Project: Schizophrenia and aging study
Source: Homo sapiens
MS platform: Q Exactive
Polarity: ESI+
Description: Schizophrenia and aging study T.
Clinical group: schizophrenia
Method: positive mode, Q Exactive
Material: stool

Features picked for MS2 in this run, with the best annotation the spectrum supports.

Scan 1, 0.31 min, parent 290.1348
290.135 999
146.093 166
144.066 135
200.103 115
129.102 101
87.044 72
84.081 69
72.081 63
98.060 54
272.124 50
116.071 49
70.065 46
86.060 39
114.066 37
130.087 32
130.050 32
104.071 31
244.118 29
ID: The ion is C11H20N3O6+. Estimated probability 0.93.

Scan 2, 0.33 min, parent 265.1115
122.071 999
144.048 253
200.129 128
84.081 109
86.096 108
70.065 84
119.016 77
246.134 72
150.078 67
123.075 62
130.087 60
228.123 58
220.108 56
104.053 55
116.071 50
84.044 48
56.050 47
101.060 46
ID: The ion is C12H17N4OS+. Estimated probability 1.00.

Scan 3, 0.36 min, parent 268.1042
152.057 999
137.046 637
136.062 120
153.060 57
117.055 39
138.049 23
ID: C10H14N5O4+; most likely C10H13N5O4 as [M+H]+. No structure assigned. Class: Purine nucleosides. Estimated probability 0.98.
Possible structures for C10H13N5O4 [M+H]+ (probability): 14% 2'-Deoxyguanosine, N=c1nc(O)c2ncn(C3CC(O)C(CO)O3)c2[nH]1; 86% none of these

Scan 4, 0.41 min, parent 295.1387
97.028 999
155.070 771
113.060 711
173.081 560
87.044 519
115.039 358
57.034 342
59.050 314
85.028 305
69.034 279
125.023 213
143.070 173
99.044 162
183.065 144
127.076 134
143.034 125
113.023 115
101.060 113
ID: The ion is C12H23O8+. Estimated probability 0.91.

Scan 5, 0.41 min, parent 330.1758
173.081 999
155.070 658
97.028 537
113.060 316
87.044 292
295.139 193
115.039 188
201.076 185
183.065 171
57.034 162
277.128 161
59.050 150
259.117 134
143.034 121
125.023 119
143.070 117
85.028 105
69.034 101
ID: C12H28NO9+; most likely C12H24O9 as [M+NH4]+. No structure assigned. Estimated probability 0.94.

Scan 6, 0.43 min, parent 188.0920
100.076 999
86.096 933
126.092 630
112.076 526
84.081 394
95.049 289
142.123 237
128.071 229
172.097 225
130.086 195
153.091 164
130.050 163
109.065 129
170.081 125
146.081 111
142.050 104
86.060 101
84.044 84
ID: C8H14NO4+; most likely C8H13NO4 as [M+H]+. No structure assigned. Estimated probability 0.93.
Possible structures for C8H13NO4 [M+H]+ (probability): 5% 6-acetamido-2-oxohexanoic acid, CC(=O)NCCCCC(=O)C(=O)O; 4% 2-acetamido-5-oxohexanoic acid, CC(=O)CCC(NC(C)=O)C(=O)O; 3% 2-acetamido-6-oxohexanoic acid, CC(=O)NC(CCCC=O)C(=O)O; 88% none of these

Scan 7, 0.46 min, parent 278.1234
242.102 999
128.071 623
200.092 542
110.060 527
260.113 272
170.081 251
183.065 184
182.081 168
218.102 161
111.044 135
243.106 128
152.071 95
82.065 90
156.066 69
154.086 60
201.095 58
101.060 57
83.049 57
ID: C11H20NO7+; most likely C11H19NO7 as [M+H]+. No structure assigned. Estimated probability 0.99.

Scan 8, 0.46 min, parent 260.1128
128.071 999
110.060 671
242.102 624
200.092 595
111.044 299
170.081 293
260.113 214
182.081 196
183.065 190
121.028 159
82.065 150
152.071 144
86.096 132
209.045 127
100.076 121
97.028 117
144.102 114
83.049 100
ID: The ion is C11H18NO6+. Estimated probability 1.00. May be an in-source fragment of 7.

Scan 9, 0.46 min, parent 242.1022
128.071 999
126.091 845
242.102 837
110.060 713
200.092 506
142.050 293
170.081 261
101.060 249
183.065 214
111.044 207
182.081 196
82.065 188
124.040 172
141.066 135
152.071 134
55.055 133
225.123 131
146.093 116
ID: The ion is C11H16NO5+. Estimated probability 0.98. May be an in-source fragment of 7.

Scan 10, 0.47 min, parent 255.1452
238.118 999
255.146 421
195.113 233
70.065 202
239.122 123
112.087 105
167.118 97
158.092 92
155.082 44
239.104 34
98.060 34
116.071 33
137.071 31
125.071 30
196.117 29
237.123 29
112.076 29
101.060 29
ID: C11H19N4O3+; most likely C11H18N4O3 as [M+H]+. No structure assigned. Estimated probability 0.95.

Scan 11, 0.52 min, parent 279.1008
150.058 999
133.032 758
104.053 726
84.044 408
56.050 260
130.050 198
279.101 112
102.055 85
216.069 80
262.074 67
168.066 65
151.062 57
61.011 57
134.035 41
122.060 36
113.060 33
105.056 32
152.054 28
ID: C10H18N2O5S, seen as [M+H]+. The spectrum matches gamma-Glutamylmethionine, CSCCC(N=C(O)CCC(N)C(=O)O)C(=O)O (MSI level 2).

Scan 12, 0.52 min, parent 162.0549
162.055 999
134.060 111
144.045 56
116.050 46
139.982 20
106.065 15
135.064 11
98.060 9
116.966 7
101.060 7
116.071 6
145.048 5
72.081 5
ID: The ion is C9H8NO2+. Estimated probability 1.00.

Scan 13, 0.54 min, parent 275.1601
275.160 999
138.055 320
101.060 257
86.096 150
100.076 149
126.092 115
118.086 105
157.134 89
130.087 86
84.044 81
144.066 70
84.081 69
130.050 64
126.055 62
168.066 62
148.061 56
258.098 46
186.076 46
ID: The ion is C12H23N2O5+. Estimated probability 0.99.

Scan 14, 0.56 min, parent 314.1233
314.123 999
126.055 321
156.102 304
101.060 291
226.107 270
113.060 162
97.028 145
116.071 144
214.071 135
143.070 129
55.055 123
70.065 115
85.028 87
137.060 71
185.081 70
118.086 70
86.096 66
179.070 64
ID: The ion is C14H20NO7+. Estimated probability 0.99.

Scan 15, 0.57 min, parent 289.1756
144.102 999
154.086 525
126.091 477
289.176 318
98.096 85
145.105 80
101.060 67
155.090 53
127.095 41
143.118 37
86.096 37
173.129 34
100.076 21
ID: C13H25N2O5+; most likely C13H24N2O5 as [M+H]+. No structure assigned. Estimated probability 0.96.

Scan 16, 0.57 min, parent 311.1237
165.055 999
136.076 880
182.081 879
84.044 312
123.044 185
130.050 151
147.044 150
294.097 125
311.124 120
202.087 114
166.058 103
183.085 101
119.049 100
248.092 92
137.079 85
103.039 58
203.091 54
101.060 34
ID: [M+H]+, C14H18N2O6, NC(CCC(O)=NC(Cc1ccc(O)cc1)C(=O)O)C(=O)O, Glutamyltyrosine [level 2]

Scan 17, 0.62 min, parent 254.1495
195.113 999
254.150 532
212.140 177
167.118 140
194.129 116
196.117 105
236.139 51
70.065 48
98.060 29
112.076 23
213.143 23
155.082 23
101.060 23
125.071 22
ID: The ion is C12H20N3O3+. Estimated probability 0.99.

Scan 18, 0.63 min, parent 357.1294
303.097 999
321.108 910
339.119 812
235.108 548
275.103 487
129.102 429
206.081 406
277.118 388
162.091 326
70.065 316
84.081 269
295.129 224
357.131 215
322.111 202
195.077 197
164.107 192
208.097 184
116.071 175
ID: Best ion formula, uncertain: C15H21N2O8+. Estimated probability 0.82.

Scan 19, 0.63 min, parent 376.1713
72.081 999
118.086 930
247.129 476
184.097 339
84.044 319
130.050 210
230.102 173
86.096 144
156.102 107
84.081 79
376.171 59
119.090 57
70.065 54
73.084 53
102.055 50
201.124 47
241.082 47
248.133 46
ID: C15H26N3O8+; most likely C15H25N3O8 as [M+H]+. No structure assigned. Class: Carboxylic acids and derivatives. Estimated probability 0.97.
Possible structures for C15H25N3O8 [M+H]+ (probability): 19% CC(C)C(NC(=O)CCC(NC(=O)CCC(N)C(=O)O)C(=O)O)C(=O)O (in silico); 81% none of these

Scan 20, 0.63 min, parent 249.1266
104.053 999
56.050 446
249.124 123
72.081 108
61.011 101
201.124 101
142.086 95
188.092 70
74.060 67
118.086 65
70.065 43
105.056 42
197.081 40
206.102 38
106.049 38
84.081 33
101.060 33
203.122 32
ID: Level 3: C10H20N2O3S | [M+H]+ | met-val or isomer | CSCCC(N)C(=O)NC(C(=O)O)C(C)C

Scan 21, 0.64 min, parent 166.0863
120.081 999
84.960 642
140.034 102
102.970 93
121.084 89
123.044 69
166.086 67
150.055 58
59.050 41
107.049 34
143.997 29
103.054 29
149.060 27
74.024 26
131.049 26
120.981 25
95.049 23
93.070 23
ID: The ion is C9H12NO2+. Possibly formed in the source. Estimated probability 1.00.

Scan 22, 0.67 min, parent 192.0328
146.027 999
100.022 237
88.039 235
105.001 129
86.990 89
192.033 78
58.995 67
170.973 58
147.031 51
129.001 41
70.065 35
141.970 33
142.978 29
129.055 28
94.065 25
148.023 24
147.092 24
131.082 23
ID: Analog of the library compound (O=C(O)CC(NCCS)C(=O)O); mass difference -2.0157, -H2. So [M+H]+ of C6H9NO4S. Most simply two fewer hydrogens (one more ring or double bond), position undetermined. Treat the relationship as a lead only.

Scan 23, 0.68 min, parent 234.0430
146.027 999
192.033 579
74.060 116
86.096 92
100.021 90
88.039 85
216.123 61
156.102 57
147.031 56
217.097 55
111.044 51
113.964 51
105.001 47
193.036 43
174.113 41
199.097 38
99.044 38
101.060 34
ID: C8H12NO5S+; most likely C8H11NO5S as [M+H]+. No structure assigned. Class: Carboxylic acids and derivatives. Estimated probability 0.94.
Possible structures for C8H11NO5S [M+H]+ (probability): 50% 3-acetyl-2-methyl-1,3-thiazolidine-2,4-dicarboxylic acid, CC(=O)N1C(C(=O)O)CSC1(C)C(=O)O; 4% COC(=O)C1CSC(C(=O)O)N1C(C)=O; 3% 2-acetamido-3-[(E)-2-carboxyethenyl]sulfanylpropanoic acid, CC(=O)NC(CSC=CC(=O)O)C(=O)O; 3% 3-acetylsulfanyl-2-(2-oxopropanoylamino)propanoic acid, CC(=O)SCC(NC(=O)C(C)=O)C(=O)O; 40% none of these

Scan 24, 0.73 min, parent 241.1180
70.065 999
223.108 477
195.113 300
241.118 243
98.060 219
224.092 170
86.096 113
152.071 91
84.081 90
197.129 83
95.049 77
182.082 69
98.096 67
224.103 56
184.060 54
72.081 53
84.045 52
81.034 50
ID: C11H17N2O4+; most likely C11H16N2O4 as [M+H]+. No structure assigned. Class: Carboxylic acids and derivatives. Estimated probability 0.93.

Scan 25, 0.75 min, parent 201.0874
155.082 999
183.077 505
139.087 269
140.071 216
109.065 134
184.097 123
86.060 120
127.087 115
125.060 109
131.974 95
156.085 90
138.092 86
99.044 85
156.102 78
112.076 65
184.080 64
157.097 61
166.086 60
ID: C8H13N2O4+; most likely C8H12N2O4 as [M+H]+. No structure assigned. Estimated probability 0.94.

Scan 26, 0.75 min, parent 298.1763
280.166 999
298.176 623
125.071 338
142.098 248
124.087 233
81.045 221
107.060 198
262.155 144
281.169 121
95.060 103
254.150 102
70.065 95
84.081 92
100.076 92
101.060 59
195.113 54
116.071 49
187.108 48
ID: C14H24N3O4+; most likely C14H23N3O4 as [M+H]+. No structure assigned. Estimated probability 0.91.
Possible structures for C14H23N3O4 [M+H]+ (probability): 20% O=C(O)CCCCCCC(=O)NC(CO)Cc1cnc[nH]1 (in silico); 80% none of these

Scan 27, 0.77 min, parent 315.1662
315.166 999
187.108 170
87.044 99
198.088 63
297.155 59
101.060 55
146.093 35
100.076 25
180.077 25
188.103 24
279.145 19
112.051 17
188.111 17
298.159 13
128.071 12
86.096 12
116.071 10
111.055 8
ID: C13H23N4O5+; most likely C13H22N4O5 as [M+H]+. No structure assigned. Estimated probability 0.71.

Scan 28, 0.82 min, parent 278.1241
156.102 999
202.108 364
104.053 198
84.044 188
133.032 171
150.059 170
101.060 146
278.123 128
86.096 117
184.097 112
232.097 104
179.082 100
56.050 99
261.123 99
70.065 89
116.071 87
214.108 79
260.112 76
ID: C11H20NO7+; most likely C11H19NO7 as [M+H]+. No structure assigned. Class: Carboxylic acids and derivatives. Estimated probability 0.94.

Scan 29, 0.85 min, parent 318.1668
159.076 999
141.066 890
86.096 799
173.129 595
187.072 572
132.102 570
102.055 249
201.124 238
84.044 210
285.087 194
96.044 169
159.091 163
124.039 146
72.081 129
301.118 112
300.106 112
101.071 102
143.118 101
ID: C13H24N3O6+; most likely C13H23N3O6 as [M+H]+. No structure assigned. Estimated probability 0.97.
